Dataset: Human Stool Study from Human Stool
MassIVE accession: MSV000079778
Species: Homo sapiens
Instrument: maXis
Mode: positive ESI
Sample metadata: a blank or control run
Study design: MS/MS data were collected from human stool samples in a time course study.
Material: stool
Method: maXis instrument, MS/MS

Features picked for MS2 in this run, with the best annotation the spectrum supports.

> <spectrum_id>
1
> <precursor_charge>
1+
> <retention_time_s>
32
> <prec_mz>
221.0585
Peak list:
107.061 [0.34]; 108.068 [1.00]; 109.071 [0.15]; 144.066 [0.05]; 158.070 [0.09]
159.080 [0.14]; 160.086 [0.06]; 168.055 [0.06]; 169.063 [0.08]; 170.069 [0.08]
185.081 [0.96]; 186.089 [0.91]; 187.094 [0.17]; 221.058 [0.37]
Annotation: C10H10ClN4+; most likely C10H9ClN4 as [M+H]+. No structure assigned. Estimated probability 0.92.
Peak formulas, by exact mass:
  221.058: C10H10ClN4+ precursor
  185.081: C10H9N4+
  160.086: C9H10N3+
  158.070: C9H8N3+
  107.061: C6H7N2+
Candidates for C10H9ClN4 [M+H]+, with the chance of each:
  4-N-(6-chloropyridazin-3-yl)benzene-1,4-diamine, Nc1ccc(Nc2ccc(Cl)nn2)cc1 28%
  4-N-(5-chloropyrimidin-2-yl)benzene-1,4-diamine, Nc1ccc(Nc2ncc(Cl)cn2)cc1 4%
  Nc1ccc(Nc2nccc(Cl)n2)cc1 (in silico) 3%
  other 65%

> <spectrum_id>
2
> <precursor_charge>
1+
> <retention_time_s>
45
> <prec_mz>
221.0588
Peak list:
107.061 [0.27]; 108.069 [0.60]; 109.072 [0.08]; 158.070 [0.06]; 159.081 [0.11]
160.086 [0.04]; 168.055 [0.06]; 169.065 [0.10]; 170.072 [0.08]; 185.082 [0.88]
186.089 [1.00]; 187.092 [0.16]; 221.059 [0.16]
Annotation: C10H10ClN4+; most likely C10H9ClN4 as [M+H]+. No structure assigned. Estimated probability 0.93.
Peak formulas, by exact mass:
  221.059: C10H10ClN4+ precursor
  185.082: C10H9N4+
  170.072: C10H8N3+
  158.070: C9H8N3+
  107.061: C6H7N2+
Candidates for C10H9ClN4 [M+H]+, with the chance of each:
  4-N-(6-chloropyridazin-3-yl)benzene-1,4-diamine, Nc1ccc(Nc2ccc(Cl)nn2)cc1 29%
  4-N-(5-chloropyrimidin-2-yl)benzene-1,4-diamine, Nc1ccc(Nc2ncc(Cl)cn2)cc1 4%
  Nc1ccc(Nc2nccc(Cl)n2)cc1 (in silico) 3%
  other 64%

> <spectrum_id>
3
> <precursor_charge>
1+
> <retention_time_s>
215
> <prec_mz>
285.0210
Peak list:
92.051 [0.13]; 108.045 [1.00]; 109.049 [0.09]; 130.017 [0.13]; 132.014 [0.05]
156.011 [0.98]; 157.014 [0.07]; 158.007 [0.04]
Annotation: [M+H]+ of C10H9ClN4O2S: Sulfachloropyridazine, Nc1ccc(S(=O)(=O)Nc2ccc(Cl)nn2)cc1. Likely class: Benzene and substituted derivatives. Estimated probability 0.90.
Peak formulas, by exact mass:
  156.011: C6H6NO2S+ from *S(=O)(=O)c1ccc(N)cc1
  130.017: C4H5ClN3+ from *Nc1ccc(Cl)nn1
  108.045: C6H6NO+
  92.051: C6H6N+ from *c1ccc(N)cc1
Candidates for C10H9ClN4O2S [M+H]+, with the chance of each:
  Sulfachloropyridazine, Nc1ccc(S(=O)(=O)Nc2ccc(Cl)nn2)cc1 90%
  Sulfaclozine, Nc1ccc(S(=O)(=O)Nc2cncc(Cl)n2)cc1 4%
  other 6%

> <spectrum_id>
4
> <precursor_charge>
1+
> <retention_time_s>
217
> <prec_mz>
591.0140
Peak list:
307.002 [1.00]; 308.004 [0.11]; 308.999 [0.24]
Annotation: The ion is C20H18Cl2N8NaO4S2+. Estimated probability 0.97.

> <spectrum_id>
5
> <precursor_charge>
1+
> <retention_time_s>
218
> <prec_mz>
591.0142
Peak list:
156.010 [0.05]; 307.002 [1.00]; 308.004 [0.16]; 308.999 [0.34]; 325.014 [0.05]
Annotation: The ion is C20H18Cl2N8NaO4S2+. Estimated probability 0.97.

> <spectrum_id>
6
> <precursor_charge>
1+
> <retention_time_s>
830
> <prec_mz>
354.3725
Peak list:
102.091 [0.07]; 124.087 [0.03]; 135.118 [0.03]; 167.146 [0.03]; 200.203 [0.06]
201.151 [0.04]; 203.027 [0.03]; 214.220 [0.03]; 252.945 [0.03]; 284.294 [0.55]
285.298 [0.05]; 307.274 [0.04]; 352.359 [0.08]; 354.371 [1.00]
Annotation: C23H48NO+; most likely C23H47NO as [M+H]+. No structure assigned. Estimated probability 0.92.
Peak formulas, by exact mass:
  354.371: C23H48NO+ precursor
  284.294: C18H38NO+
  200.203: C12H26NO+
  135.118: C10H15+
  102.091: C5H12NO+
Candidates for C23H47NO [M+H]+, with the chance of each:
  amylamine-C18:0, CCCCCCCCCCCCCCCCCC(=O)NCCCCC 5%
  N-(3-methylbutyl)octadecanamide, CCCCCCCCCCCCCCCCCC(=O)NCCC(C)C 4%
  N-octadecylpentanamide, CCCCCCCCCCCCCCCCCCNC(=O)CCCC 3%
  other 88%

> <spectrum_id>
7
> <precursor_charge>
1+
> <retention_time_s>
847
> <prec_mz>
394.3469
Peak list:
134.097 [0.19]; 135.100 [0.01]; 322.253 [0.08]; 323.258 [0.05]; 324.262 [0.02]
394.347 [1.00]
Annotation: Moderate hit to DODPA, CC(C)(C)CC(C)(C)c1ccc(Nc2ccc(C(C)(C)CC(C)(C)C)cc2)cc1; C28H43N as [M+H]+. The formula is firmer than the structure.
Peak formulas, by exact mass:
  394.347: C28H44N+ precursor
  322.253: C23H32N+
  134.097: C9H12N+
